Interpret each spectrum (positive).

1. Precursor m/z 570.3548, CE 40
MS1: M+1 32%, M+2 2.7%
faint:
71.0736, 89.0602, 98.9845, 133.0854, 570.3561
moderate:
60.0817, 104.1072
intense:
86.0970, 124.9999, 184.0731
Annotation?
Main product ions: 184.0731 C5H15NO4P+, 124.9999 C2H6O4P+, 104.1072 C5H14NO+, 98.9845 H4O4P+, 86.0970 C5H12N+, 60.0817 C3H10N+. Lipid: LPC 22:5 (C30H52NO7P, [M+H]+). Elutes at 1.1 min.

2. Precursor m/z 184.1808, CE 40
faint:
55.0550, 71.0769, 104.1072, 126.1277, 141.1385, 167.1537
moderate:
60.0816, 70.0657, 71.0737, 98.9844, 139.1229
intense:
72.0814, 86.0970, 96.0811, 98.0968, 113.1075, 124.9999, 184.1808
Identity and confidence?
Peaks explained: 113.1075 C6H13N2+, 96.0811 C6H10N+, 86.0970 C5H12N+, 72.0814 C4H10N+. Ion formula C10H22N3+; adduct and structure open. Elutes at 1.3 min.

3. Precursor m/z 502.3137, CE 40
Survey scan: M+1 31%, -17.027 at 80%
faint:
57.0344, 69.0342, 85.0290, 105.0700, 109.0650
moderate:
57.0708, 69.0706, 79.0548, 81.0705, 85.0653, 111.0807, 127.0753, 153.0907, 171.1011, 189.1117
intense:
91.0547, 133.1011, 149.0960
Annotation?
Assigned ions: 149.0960 C10H13O+, 133.1011 C10H13+. [M+NH4]+ of C29H40O6; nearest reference CCCc1ccc(C2OC(C(O)CO)C3OC(c4ccc(CCC)cc4)OC(CCC)C3O2)cc1, or a close isomer. Elutes at 1.3 min.

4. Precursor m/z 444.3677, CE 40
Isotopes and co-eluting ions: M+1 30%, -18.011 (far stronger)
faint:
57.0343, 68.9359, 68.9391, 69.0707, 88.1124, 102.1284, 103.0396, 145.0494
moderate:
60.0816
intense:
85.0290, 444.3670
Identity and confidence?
Fragment formulas: 85.0290 C4H5O2+, 60.0816 C3H10N+. Lipid: CAR 18:0;O (C25H49NO5, [M+H]+). Elutes at 1.3 min.

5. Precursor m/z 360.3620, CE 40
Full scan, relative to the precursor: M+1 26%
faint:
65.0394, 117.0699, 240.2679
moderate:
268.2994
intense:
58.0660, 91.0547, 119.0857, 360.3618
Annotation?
Peaks explained: 119.0857 C9H11+, 91.0547 C7H7+. C25H46N+; most likely C25H46N as [M]+. No structure assigned. Elutes at 1.4 min.
Chance of each structure for C25H46N [M]+: (4-ethylphenyl)methyl-dimethyl-tetradecylazanium, CCCCCCCCCCCCCC[N+](C)(C)Cc1ccc(CC)cc1 (49%); Cetalkonium, CCCCCCCCCCCCCCCC[N+](C)(C)Cc1ccccc1 (13%); something else (38%)

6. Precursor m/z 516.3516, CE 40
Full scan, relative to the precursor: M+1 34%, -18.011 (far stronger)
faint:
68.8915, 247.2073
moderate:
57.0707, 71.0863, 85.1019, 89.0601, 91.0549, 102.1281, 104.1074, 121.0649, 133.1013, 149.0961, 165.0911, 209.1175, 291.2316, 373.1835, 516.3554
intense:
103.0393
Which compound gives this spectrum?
Peaks explained: 291.2316 C19H31O2+, 165.0911 C10H13O2+, 121.0649 C8H9O+, 103.0393 C4H7O3+, 71.0863 C5H11+, 57.0707 C4H9+. C27H50NO8+; most likely C27H46O8 as [M+NH4]+. No structure assigned. Elutes at 1.3 min.
Chance of each structure for C27H46O8 [M+NH4]+: CCCCCCCCCc1ccc(OCCOCCOCCOCCOCCOCC(=O)O)cc1 (32%); CCCCCCC(C)(C)c1ccc(OCCOCCOCCOCCOCCOCC(=O)O)cc1 (in silico) (6%); CCC(C)CCC(CC)c1ccc(OCCOCCOCCOCCOCCOCC(=O)O)cc1 (4%); something else (58%)

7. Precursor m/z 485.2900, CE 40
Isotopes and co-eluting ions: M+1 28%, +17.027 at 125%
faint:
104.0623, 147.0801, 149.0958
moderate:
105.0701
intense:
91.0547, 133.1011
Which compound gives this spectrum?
Fragments: 133.1011 C10H13+, 91.0547 C7H7+. Level 3: C29H40O6 | [M+H]+ | CCCc1ccc(C2OC(C(O)CO)C3OC(c4ccc(CCC)cc4)OC(CCC)C3O2)cc1 or isomer. Elutes at 1.3 min.

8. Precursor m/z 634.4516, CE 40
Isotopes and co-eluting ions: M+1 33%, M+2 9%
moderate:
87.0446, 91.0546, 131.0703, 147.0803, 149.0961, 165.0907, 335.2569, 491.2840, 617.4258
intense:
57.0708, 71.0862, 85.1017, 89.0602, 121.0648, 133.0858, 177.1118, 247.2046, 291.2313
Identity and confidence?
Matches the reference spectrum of Nonoxynol-9. Formula C33H60O10, ion [M+NH4]+, structure CCCCCCCCCc1ccc(OCCOCCOCCOCCOCCOCCOCCOCCOCCO)cc1. Elutes at 1.1 min.

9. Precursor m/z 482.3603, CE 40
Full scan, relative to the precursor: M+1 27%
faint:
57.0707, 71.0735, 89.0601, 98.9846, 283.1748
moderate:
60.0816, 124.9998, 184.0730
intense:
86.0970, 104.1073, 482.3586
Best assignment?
Diagnostic: 104.1073 choline. [M+H]+ of LPC O-16:0, C24H52NO6P; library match, given at the level the spectrum supports. Elutes at 1.5 min.

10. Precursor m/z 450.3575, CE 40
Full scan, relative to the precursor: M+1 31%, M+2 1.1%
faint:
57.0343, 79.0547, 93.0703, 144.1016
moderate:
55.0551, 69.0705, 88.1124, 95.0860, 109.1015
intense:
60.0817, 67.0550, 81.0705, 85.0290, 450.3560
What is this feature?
Assigned ions: 85.0290 C4H5O2+, 81.0705 C6H9+, 67.0550 C5H7+, 60.0817 C3H10N+. Level 3: CAR 20:3 | C27H47NO4 | [M+H]+. Elutes at 1.2 min.

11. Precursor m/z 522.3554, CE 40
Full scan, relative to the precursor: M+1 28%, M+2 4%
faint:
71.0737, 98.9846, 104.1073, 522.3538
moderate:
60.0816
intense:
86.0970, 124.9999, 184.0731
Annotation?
Fragment formulas: 184.0731 C5H15NO4P+, 124.9999 C2H6O4P+, 86.0970 C5H12N+. LPC 18:1, C26H52NO7P, [M+H]+; lysophosphatidylcholine by its class-specific fragments. Elutes at 1.2 min.

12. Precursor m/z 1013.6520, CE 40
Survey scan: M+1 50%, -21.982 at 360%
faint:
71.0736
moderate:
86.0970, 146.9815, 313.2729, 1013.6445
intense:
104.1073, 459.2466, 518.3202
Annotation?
Fragments: 313.2729 C19H37O3+, 104.1073 C5H14NO+, 86.0970 C5H12N+. Ion formula C48H100N2NaO14P2+; adduct and structure open. Elutes at 1.3 min.

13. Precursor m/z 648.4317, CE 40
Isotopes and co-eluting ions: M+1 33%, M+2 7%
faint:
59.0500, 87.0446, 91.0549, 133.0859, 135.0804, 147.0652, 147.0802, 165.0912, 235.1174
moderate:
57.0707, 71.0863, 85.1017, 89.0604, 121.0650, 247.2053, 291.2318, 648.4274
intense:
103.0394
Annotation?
Fragment formulas: 103.0394 C4H7O3+, 71.0863 C5H11+. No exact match. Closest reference: Nonoxynol-9, CCCCCCCCCc1ccc(OCCOCCOCCOCCOCCOCCOCCOCCOCCO)cc1 ([M+NH4]+ 634.4525), shifted by +13.9793 (+O -H2). Formula C33H58O11, [M+NH4]+. The scaffold is a hypothesis. Elutes at 1.2 min.

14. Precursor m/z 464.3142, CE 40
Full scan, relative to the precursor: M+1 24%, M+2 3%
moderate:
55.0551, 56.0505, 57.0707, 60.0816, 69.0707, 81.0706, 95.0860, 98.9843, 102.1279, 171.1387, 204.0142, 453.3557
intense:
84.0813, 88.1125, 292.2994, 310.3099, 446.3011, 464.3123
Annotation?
Peaks explained: 310.3099 C20H40NO+, 292.2994 C20H38N+. [M+H]+ of LPE O-18:2, C23H46NO6P. Elutes at 1.6 min.

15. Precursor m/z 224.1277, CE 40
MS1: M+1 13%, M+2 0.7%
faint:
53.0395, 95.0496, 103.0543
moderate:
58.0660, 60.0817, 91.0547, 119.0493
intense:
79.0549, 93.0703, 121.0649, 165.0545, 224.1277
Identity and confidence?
Fragments: 165.0545 C9H9O3+, 93.0703 C7H9+. Ion formula C12H18NO3+; adduct and structure open. Elutes at 1.1 min.
Chance of each structure for C12H18NO3 [M]+: tyrosine betaine, C[N+](C)(C)C(Cc1ccc(O)cc1)C(=O)O (10%); C[N+](C)(C)CC(OC(=O)O)c1ccccc1 (in silico) (5%); something else (85%)

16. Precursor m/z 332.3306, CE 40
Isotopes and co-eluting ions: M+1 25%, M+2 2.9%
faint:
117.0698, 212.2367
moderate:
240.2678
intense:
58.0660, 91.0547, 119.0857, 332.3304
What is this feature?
Assigned ions: 212.2367 C14H30N+, 119.0857 C9H11+, 117.0698 C9H9+, 91.0547 C7H7+, 58.0660 C3H8N+. Tentative composition C23H42N+. Elutes at 1.1 min.
Chance of each structure for C23H42N [M]+: dodecyl-[(4-ethylphenyl)methyl]-dimethylazanium, CCCCCCCCCCCC[N+](C)(C)Cc1ccc(CC)cc1 (27%); Benzyl-dimethyl-tetradecylammonium, CCCCCCCCCCCCCC[N+](C)(C)Cc1ccccc1 (8%); dodecyl-dimethyl-(1-phenylpropan-2-yl)azanium, CCCCCCCCCCCC[N+](C)(C)C(C)Cc1ccccc1 (6%); something else (59%)

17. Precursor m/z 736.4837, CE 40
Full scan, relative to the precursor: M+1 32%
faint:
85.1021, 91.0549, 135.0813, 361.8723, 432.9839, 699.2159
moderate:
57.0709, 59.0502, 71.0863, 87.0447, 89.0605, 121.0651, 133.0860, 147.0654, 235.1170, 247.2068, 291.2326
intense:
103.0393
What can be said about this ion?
Assigned ions: 103.0393 C4H7O3+, 87.0447 C4H7O2+, 71.0863 C5H11+, 57.0709 C4H9+. C37H70NO13+; most likely C37H66O13 as [M+NH4]+. No structure assigned. Elutes at 1.1 min.
Chance of each structure for C37H66O13 [M+NH4]+: CCCCCCCCCc1ccc(OCCOCCOCCOCCOCCOCCOCCOCCOCCOCCOCC(=O)O)cc1 (45%); CCC(C)CCC(CC)c1ccc(OCCOCCOCCOCCOCCOCCOCCOCCOCCOCCOCC(=O)O)cc1 (7%); something else (48%)

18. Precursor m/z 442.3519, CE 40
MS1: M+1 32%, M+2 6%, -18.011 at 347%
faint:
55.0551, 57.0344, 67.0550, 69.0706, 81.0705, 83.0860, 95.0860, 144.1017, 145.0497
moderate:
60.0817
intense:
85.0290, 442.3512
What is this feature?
Fragment formulas: 144.1017 C7H14NO2+, 85.0290 C4H5O2+, 60.0817 C3H10N+. CAR 18:1;O, C25H47NO5, [M+H]+; acylcarnitine by its class-specific fragments. Elutes at 1.1 min.

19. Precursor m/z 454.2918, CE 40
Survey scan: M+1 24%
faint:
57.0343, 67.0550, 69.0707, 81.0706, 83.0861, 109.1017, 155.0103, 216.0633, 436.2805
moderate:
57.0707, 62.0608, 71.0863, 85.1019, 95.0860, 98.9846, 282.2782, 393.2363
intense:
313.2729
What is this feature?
Fragments: 313.2729 C19H37O3+, 62.0608 C2H8NO+, 57.0707 C4H9+. LPE 16:0, C21H44NO7P, [M+H]+; lysophosphatidylethanolamine by its class-specific fragments. Elutes at 1.3 min.

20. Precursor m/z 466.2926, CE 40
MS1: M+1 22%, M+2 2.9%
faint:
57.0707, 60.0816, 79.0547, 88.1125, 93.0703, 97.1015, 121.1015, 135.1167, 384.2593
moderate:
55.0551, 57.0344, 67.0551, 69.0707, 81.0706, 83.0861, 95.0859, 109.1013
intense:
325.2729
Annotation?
Fragments: 325.2729 C20H37O3+, 83.0861 C6H11+, 81.0706 C6H9+, 69.0707 C5H9+, 67.0551 C5H7+, 55.0551 C4H7+. Level 3: LPE 17:1 | C22H44NO7P | [M+H]+. The chain is known only by its carbons and double bonds. Elutes at 1.1 min.

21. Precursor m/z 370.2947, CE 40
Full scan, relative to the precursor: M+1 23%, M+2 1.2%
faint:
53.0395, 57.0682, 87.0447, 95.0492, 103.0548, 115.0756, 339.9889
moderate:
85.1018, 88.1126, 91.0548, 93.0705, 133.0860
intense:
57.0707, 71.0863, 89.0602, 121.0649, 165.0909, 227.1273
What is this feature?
Fragment formulas: 227.1273 C12H19O4+, 121.0649 C8H9O+. Ion formula C21H40NO4+; adduct and structure open. Likely class: Phenol ethers. Elutes at 1.2 min.

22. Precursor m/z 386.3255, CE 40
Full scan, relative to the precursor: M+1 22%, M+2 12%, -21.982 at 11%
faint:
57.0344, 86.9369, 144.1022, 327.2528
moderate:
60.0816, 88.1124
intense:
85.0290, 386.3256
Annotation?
Fragment formulas: 88.1124 C5H14N+, 85.0290 C4H5O2+, 60.0816 C3H10N+. Fragments are those of a acylcarnitine. Mass fits CAR 15:0, C22H43NO4, as [M+H]+. The spectrum gives chain length, not branching or attachment site. Elutes at 1.1 min.

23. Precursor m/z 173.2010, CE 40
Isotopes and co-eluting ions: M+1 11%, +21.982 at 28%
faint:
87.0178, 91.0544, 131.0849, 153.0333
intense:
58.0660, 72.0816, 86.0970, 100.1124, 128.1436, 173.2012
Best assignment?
Fragment formulas: 128.1436 C8H18N+, 100.1124 C6H14N+, 86.0970 C5H12N+, 58.0660 C3H8N+. C10H25N2+; most likely C10H24N2 as [M+H]+. No structure assigned. Elutes at 1.1 min.
Chance of each structure for C10H24N2 [M+H]+: 1-N,1-N,3-N-triethylbutane-1,3-diamine, CCNC(C)CCN(CC)CC (14%); something else (86%)

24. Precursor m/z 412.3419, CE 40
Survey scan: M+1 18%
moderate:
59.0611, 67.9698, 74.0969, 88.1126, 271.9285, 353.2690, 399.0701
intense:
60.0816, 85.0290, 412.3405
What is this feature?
CAR 17:1, C24H45NO4, [M+H]+; acylcarnitine by its class-specific fragments. Elutes at 1.2 min.

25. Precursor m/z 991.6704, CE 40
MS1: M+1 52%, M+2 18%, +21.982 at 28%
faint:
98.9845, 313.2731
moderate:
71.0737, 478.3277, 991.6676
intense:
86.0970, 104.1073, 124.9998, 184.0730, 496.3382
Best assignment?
Peaks explained: 184.0730 C5H15NO4P+, 104.1073 C5H14NO+, 86.0970 C5H12N+. Ion formula C48H101N2O14P2+; adduct and structure open. Elutes at 1.3 min.

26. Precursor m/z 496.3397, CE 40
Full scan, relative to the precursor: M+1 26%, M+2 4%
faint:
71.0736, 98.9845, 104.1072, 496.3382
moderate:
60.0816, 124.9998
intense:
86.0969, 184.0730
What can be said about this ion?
Assigned ions: 184.0730 C5H15NO4P+, 124.9998 C2H6O4P+, 86.0969 C5H12N+, 60.0816 C3H10N+. [M+H]+ of LPC 16:0, C24H50NO7P (rule-based lipid annotation). Elutes at 1.2 min.

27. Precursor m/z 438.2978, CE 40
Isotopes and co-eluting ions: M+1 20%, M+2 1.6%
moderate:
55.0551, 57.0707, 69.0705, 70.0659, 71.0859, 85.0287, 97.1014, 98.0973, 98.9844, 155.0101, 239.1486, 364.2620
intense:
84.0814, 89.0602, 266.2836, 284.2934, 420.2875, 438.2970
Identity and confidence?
Peaks explained: 420.2875 C21H43NO5P+, 266.2836 C18H36N+, 155.0101 C3H8O5P+, 84.0814 C5H10N+, 70.0659 C4H8N+, 57.0707 C4H9+. C21H45NO6P+; most likely C21H44NO6P as [M+H]+. No structure assigned. Elutes at 1.5 min.
Chance of each structure for C21H44NO6P [M+H]+: CCCCCCCCCCCCCCC=CNCCOP(=O)(O)OCC(O)CO (in silico) (6%); CCCCCCCCCCCCCCC=COCC(CO)OP(=O)(O)OCCN (5%); something else (89%)

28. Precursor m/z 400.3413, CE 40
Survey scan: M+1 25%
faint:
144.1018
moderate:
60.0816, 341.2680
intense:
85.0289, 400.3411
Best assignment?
Fragment formulas: 341.2680 C20H37O4+, 85.0289 C4H5O2+, 60.0816 C3H10N+. Ion formula C23H46NO4+; adduct and structure open. Likely class: Fatty Acyls. Elutes at 1.3 min.

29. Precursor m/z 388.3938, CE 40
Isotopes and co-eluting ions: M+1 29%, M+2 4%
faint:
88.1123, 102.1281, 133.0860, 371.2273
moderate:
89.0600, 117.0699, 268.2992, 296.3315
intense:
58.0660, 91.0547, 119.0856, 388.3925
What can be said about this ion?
Fragment formulas: 119.0856 C9H11+, 91.0547 C7H7+. Ion formula C27H50N+; adduct and structure open. Elutes at 1.6 min.

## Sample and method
Sample origin: Mus musculus
Acquired on: Thermo Q Exactive Plus Orbitrap
Time: 2 weeks post-surgery
Method: positive ion mode, reversed phase C18
Material: heart
Treatment: transverse aortic constriction
Genotype: Fgf21 floxed control (wild type)
Sample: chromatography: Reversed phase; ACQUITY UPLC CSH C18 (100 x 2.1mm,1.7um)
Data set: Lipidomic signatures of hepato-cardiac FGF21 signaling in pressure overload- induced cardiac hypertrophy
